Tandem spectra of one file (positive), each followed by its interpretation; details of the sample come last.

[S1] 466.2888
95.084 ... 0.08 "C7H11+"; 97.099 ... 0.07 "C7H13+"; 107.085 ... 0.04; 111.114 ... 0.03; 121.101 ... 0.03;
135.117 ... 0.05 "C10H15+"; 225.186 ... 0.04 "C14H25O2+"; 233.226 ... 0.03; 239.198 ... 0.03; 242.175 ... 0.06 "C13H24NO3+";
294.281 ... 0.11 "C19H36NO+"; 325.274 ... 1.00 "C20H37O3+"; 326.278 ... 0.15; 419.216 ... 0.05
ID: LPE 17:1, C22H44NO7P, [M+H]+; lysophosphatidylethanolamine by its class-specific fragments. Retention time: 10.1 min.

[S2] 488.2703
120.965 ... 0.23; 145.998 ... 0.04; 164.010 ... 0.18; 195.003 ... 0.15; 239.200 ... 0.42 "C15H27O2+";
253.216 ... 0.36 "C16H29O2+"; 254.218 ... 0.07; 299.256 ... 0.04 "C18H35O3+"; 325.273 ... 0.43 "C20H37O3+"; 326.277 ... 0.08;
427.222 ... 0.12 "C20H37NaO6P+"; 445.233 ... 1.00 "C20H39NaO7P+"; 446.235 ... 0.17; 488.275 ... 0.39 "C22H44NNaO7P+ precursor"
ID: C22H44NNaO7P+; most likely C22H44NO7P as [M+Na]+. No structure assigned. Likely class: Glycerophospholipids. Retention time: 10.3 min.

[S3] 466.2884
95.084 ... 0.05 "C7H11+"; 97.100 ... 0.03; 98.983 ... 0.04; 121.101 ... 0.03; 135.116 ... 0.03;
155.010 ... 0.05; 173.021 ... 0.02; 216.064 ... 0.03; 251.237 ... 0.02; 294.279 ... 0.11 "C19H36NO+";
295.282 ... 0.02; 325.273 ... 1.00 "C20H37O3+"; 326.277 ... 0.19; 327.280 ... 0.02
ID: [M+H]+ of LPE 17:1, C22H44NO7P (rule-based lipid annotation). The chain is known only by its carbons and double bonds. Retention time: 10.4 min.

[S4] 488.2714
120.965 ... 0.15; 145.997 ... 0.07 "C2H6NNaO3P+"; 164.009 ... 0.04; 176.992 ... 0.04; 195.003 ... 0.15;
239.200 ... 0.06 "C15H27O2+"; 253.215 ... 0.04; 325.275 ... 0.27 "C20H37O3+"; 326.275 ... 0.05; 365.265 ... 0.03;
427.220 ... 0.10 "C20H37NaO6P+"; 445.233 ... 1.00 "C20H39NaO7P+"; 446.237 ... 0.20; 488.276 ... 0.30 "C22H44NNaO7P+ precursor"
ID: C22H44NNaO7P+; most likely C22H44NO7P as [M+Na]+. No structure assigned. Likely class: Glycerophospholipids. Retention time: 10.4 min.

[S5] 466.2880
95.084 ... 0.03; 97.100 ... 0.02; 98.983 ... 0.04; 109.100 ... 0.02; 121.101 ... 0.02;
155.010 ... 0.04; 173.021 ... 0.02; 216.063 ... 0.04; 251.237 ... 0.02; 294.279 ... 0.11 "C19H36NO+";
325.273 ... 1.00 "C20H37O3+"; 326.277 ... 0.19; 327.280 ... 0.02
ID: Fragments are those of a lysophosphatidylethanolamine. Mass fits LPE 17:1, C22H44NO7P, as [M+H]+. Double-bond position and branching are not determined. Retention time: 10.4 min.

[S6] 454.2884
95.085 ... 0.05 "C7H11+"; 97.102 ... 0.03; 98.984 ... 0.05 "H4O4P+"; 109.100 ... 0.02; 155.010 ... 0.10;
216.066 ... 0.04; 221.225 ... 0.02; 282.279 ... 0.11 "C18H36NO+"; 299.261 ... 0.04; 313.274 ... 1.00 "C19H37O3+";
314.277 ... 0.17; 315.282 ... 0.06; 393.233 ... 0.03; 454.288 ... 0.02 "C21H45NO7P+ precursor"
ID: lysophosphatidylethanolamine; LPE 16:0; C21H44NO7P; [M+H]+. Retention time: 10.5 min.

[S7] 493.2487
95.083 ... 0.04; 97.100 ... 0.03 "C7H13+"; 176.992 ... 0.25; 195.003 ... 0.68; 243.232 ... 0.03 "C15H31O2+";
269.041 ... 0.08; 299.258 ... 0.49 "C18H35O3+"; 300.260 ... 0.10; 339.252 ... 0.06; 401.205 ... 0.08;
402.211 ... 0.03; 419.216 ... 0.05; 475.244 ... 0.05 "C21H41NaO8P+"; 493.253 ... 1.00 "C21H43NaO9P+ precursor"
ID: Lipid LPG 15:0 (C21H43O9P, [M+Na]+); chains and positions are not fixed. Retention time: 10.6 min.

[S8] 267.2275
95.084 ... 0.16 "C7H11+"; 97.063 ... 0.17 "C6H9O+"; 105.069 ... 0.17 "C8H9+"; 107.084 ... 0.17 "C8H11+"; 111.043 ... 0.84 "C6H7O2+";
113.058 ... 0.52 "C6H9O2+"; 121.064 ... 0.21 "C8H9O+"; 125.060 ... 0.11 "C7H9O2+"; 150.092 ... 0.11; 191.117 ... 0.10;
196.096 ... 0.15; 251.201 ... 1.00 "C16H27O2+"; 252.204 ... 0.17; 265.217 ... 0.31
ID: C17H31O2+; most likely C17H30O2 as [M+H]+. No structure assigned. Retention time: 10.7 min.

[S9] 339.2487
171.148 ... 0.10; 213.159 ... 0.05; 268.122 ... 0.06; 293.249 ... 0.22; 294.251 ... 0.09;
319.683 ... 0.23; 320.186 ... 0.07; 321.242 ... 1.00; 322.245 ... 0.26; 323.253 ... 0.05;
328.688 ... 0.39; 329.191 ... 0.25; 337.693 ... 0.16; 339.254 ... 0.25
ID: No annotation. Retention time: 10.7 min.

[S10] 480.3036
95.084 ... 0.05 "C7H11+"; 97.100 ... 0.03; 98.983 ... 0.04; 109.100 ... 0.02; 155.010 ... 0.04 "C3H8O5P+";
173.021 ... 0.03; 216.063 ... 0.05; 265.253 ... 0.03; 308.294 ... 0.12 "C20H38NO+"; 309.298 ... 0.03;
339.289 ... 1.00 "C21H39O3+"; 340.292 ... 0.20; 341.295 ... 0.02; 480.310 ... 0.02 "C23H47NO7P+ precursor"
ID: Fragments are those of a lysophosphatidylethanolamine. Mass fits LPE 18:1, C23H46NO7P, as [M+H]+. Retention time: 10.9 min.

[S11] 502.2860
120.964 ... 0.10; 145.997 ... 0.06 "C2H6NNaO3P+"; 164.010 ... 0.03; 176.994 ... 0.04; 195.003 ... 0.11;
339.289 ... 0.25; 340.295 ... 0.06; 379.283 ... 0.03; 441.239 ... 0.13 "C21H39NaO6P+"; 442.240 ... 0.03;
459.248 ... 1.00 "C21H41NaO7P+"; 460.253 ... 0.21; 461.252 ... 0.04; 502.290 ... 0.39 "C23H46NNaO7P+ precursor"
ID: C23H46NNaO7P+; most likely C23H46NO7P as [M+Na]+. No structure assigned. Likely class: Glycerophospholipids. Retention time: 10.9 min.

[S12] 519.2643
95.085 ... 0.05 "C7H11+"; 109.100 ... 0.04; 135.117 ... 0.02; 176.993 ... 0.26; 195.003 ... 1.00;
197.006 ... 0.03; 269.039 ... 0.06; 325.273 ... 0.46 "C20H37O3+"; 326.275 ... 0.06; 427.221 ... 0.05;
445.234 ... 0.04; 501.256 ... 0.03; 519.269 ... 0.64 "C23H45NaO9P+ precursor"
ID: C23H45NaO9P+; most likely C23H45O9P as [M+Na]+. No structure assigned. Likely class: Glycerophospholipids. Retention time: 11.0 min.

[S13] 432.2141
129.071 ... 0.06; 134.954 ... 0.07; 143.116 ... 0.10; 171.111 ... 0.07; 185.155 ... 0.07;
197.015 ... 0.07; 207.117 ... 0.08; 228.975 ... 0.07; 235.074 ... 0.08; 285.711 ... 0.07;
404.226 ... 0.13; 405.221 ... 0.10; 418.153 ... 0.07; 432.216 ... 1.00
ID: Not annotated. Retention time: 11.0 min.

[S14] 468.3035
95.084 ... 0.04; 97.100 ... 0.04; 109.100 ... 0.03; 142.026 ... 0.03; 155.009 ... 0.06 "C3H8O5P+";
216.062 ... 0.03; 296.295 ... 0.24 "C19H38NO+"; 297.298 ... 0.04; 327.289 ... 1.00 "C20H39O3+"; 328.293 ... 0.28;
329.294 ... 0.03; 358.204 ... 0.03; 407.254 ... 0.03; 468.307 ... 0.03 "C22H47NO7P+ precursor"
ID: [M+H]+ of LPE 17:0, C22H46NO7P (rule-based lipid annotation). Branching and the place of the chain on the backbone are not determined. Retention time: 11.1 min.

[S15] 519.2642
95.086 ... 0.03 "C7H11+"; 97.100 ... 0.02; 109.100 ... 0.02; 176.992 ... 0.32; 195.003 ... 0.68;
196.007 ... 0.03; 269.040 ... 0.08; 325.273 ... 0.42 "C20H37O3+"; 326.277 ... 0.08; 365.265 ... 0.03;
427.222 ... 0.09; 445.233 ... 0.05; 501.257 ... 0.04 "C23H43NaO8P+"; 519.269 ... 1.00 "C23H45NaO9P+ precursor"
ID: C23H45NaO9P+; most likely C23H45O9P as [M+Na]+. No structure assigned. Likely class: Glycerophospholipids. Retention time: 11.3 min.

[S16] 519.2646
95.084 ... 0.04; 97.100 ... 0.04 "C7H13+"; 176.992 ... 0.37; 195.003 ... 0.79; 269.040 ... 0.12;
325.273 ... 0.46; 326.277 ... 0.09; 365.265 ... 0.06; 427.221 ... 0.08; 428.224 ... 0.02;
445.230 ... 0.04; 501.258 ... 0.05 "C23H43NaO8P+"; 517.368 ... 0.03; 519.269 ... 1.00 "C23H45NaO9P+ precursor"
ID: C23H45NaO9P+; most likely C23H45O9P as [M+Na]+. No structure assigned. Likely class: Glycerophospholipids. Retention time: 11.3 min.

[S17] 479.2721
95.084 ... 0.14 "C7H11+"; 97.100 ... 0.12 "C7H13+"; 98.982 ... 0.32 "H4O4P+"; 107.084 ... 0.12 "C8H11+"; 121.101 ... 0.10 "C9H13+";
125.095 ... 0.06 "C8H13O+"; 135.116 ... 0.19 "C10H15+"; 139.112 ... 0.06 "C9H15O+"; 149.134 ... 0.06; 155.010 ... 1.00;
251.236 ... 0.16 "C17H31O+"; 325.274 ... 0.65 "C20H37O3+"; 326.277 ... 0.20; 461.268 ... 0.09 "C23H42O7P+"
ID: Ion formula C23H44O8P+; adduct and structure open. Likely class: Glycerophospholipids. Retention time: 11.3 min.

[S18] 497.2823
95.084 ... 0.06 "C7H11+"; 97.100 ... 0.04 "C7H13+"; 98.983 ... 0.10 "H4O4P+"; 107.084 ... 0.02; 109.100 ... 0.03;
121.101 ... 0.03; 135.117 ... 0.03; 155.010 ... 0.13 "C3H8O5P+"; 173.021 ... 0.06; 247.058 ... 0.02;
251.237 ... 0.04; 325.274 ... 1.00 "C20H37O3+"; 326.277 ... 0.19; 327.280 ... 0.03
ID: C23H46O9P+; most likely C23H45O9P as [M+H]+. No structure assigned. Likely class: Glycerophospholipids. Retention time: 11.3 min.

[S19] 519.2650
109.100 ... 0.02; 120.966 ... 0.02; 176.992 ... 0.45; 195.003 ... 0.78; 196.006 ... 0.04;
269.039 ... 0.09; 325.273 ... 0.44 "C20H37O3+"; 326.276 ... 0.10; 365.267 ... 0.04; 427.222 ... 0.09;
428.223 ... 0.02; 445.233 ... 0.04; 501.256 ... 0.04 "C23H43NaO8P+"; 519.269 ... 1.00 "C23H45NaO9P+ precursor"
ID: C23H45NaO9P+; most likely C23H45O9P as [M+Na]+. No structure assigned. Likely class: Glycerophospholipids. Retention time: 11.3 min.

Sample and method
Organism or sample type: Photorhabdus or Xenorhabdus
Acquired on: impact
Preparation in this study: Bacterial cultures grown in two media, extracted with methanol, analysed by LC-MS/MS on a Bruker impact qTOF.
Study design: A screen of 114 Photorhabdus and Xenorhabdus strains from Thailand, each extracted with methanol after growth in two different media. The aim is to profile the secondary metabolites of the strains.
Material: bacterial culture extract
Method: Bruker impact qTOF LC-MS/MS
Extract: methanol
Dataset: PhotoXeno Thai screen
Repository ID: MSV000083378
